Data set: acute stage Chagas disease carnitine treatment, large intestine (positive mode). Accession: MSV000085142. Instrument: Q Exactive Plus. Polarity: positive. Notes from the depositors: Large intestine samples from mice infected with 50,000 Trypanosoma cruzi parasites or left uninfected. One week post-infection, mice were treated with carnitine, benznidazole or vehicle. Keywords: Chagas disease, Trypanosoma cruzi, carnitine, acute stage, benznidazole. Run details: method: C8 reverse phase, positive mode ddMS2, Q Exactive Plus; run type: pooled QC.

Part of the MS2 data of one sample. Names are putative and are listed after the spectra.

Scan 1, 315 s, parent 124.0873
54.035,0.01 C3H4N+ (C3H6N2 lost);56.050,0.02 C3H6N+ (C3H4N2 lost)
66.034,0.01 C4H4N+ (C2H6N2 lost);68.050,0.02 C4H6N+ (C2H4N2 lost)
70.066,0.02 C4H8N+ (C2H2N2 lost);80.050,0.02 C5H6N+ (CH4N2 lost)
81.045,0.04 C4H5N2+ (C2H5N lost);82.053,0.05
82.065,0.02 C5H8N+ (CH2N2 lost);83.061,0.12 C4H7N2+ (C2H3N lost)
84.045,0.02;84.056,0.02 C3H6N3+ (C3H4 lost)
84.081,0.01 C5H10N+ (CN2 lost);85.077,0.01 C4H9N2+ (C2HN lost)
94.065,0.01;97.076,0.02 C5H9N2+ (HCN lost)
107.061,0.05 C6H7N2+ (NH3 lost);109.076,0.01
122.072,0.03;122.097,0.02
124.087,1.00 C6H10N3+ precursor
Scan 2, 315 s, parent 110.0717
56.050,0.01;68.050,0.11 C4H6N+ (CH2N2 lost)
69.045,0.15 C3H5N2+ (C2H3N lost);70.029,0.01
70.066,0.11 C4H8N+ (CN2 lost);71.061,0.01 C3H7N2+ (C2HN lost)
77.999,0.01;80.050,0.01
81.045,0.01;82.066,0.02
83.061,0.05 C4H7N2+ (HCN lost);85.076,0.01
88.005,0.03;93.045,0.03 C5H5N2+ (NH3 lost)
94.066,0.01;108.056,0.01
108.081,0.03;110.072,1.00 C5H8N3+ precursor
Scan 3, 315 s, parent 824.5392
60.081,0.05 C3H10N+;67.055,0.06 C5H7+
69.071,0.04 C5H9+;71.074,0.09
71.086,0.08 C5H11+;79.055,0.02
81.070,0.08 C6H9+;83.086,0.05 C6H11+
85.102,0.05 C6H13+;86.097,0.58 C5H12N+
87.100,0.04;93.070,0.02
95.086,0.10 C7H11+;97.101,0.02
98.985,0.04;104.107,0.02
109.101,0.05 C8H13+;124.938,0.03
125.000,0.20;146.982,0.38 C2H5NaO4P+
184.073,1.00;185.077,0.08
186.077,0.02;573.486,0.03
697.474,0.07;698.475,0.02
756.549,0.23;757.553,0.08
Scan 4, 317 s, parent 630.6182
55.055,0.04;56.050,0.05 C3H6N+
57.071,0.03;60.045,0.02
67.055,0.06 C5H7+;69.070,0.04
79.055,0.06 C6H7+;81.058,0.01
81.070,0.05 C6H9+;82.066,0.24 C5H8N+
83.086,0.02;91.055,0.01
93.070,0.04 C7H9+;95.073,0.01
95.086,0.05 C7H11+;96.081,0.05 C6H10N+
107.086,0.02;109.101,0.02
121.101,0.02;252.268,0.08 C17H34N+
253.272,0.01;262.253,0.04
264.268,1.00 C18H34N+;265.271,0.20
282.279,0.11 C18H36NO+;283.282,0.02
612.607,0.02;630.620,0.05 C42H80NO2+ precursor
Scan 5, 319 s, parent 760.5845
60.081,0.07 C3H10N+;71.073,0.03
86.097,0.32 C5H12N+;87.100,0.01
98.984,0.04;104.107,0.02
125.000,0.22 C2H6O4P+;184.073,1.00 C5H15NO4P+
185.077,0.05

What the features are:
1 (124.0873): The ion is C6H10N3+.
2 (110.0717): The ion is C5H8N3+.
3 (824.5392): The ion is C43H80NNaO10P+. This ion alone may not settle the call.
4 (630.6182): Fragments are those of a ceramide. Mass fits Cer 18:1;O2/24:1, C42H81NO3, as [M+H-H2O]+. Double-bond positions are not determined.
5 (760.5845): phosphatidylcholine; PC 34:1; C42H82NO8P; [M+H]+.
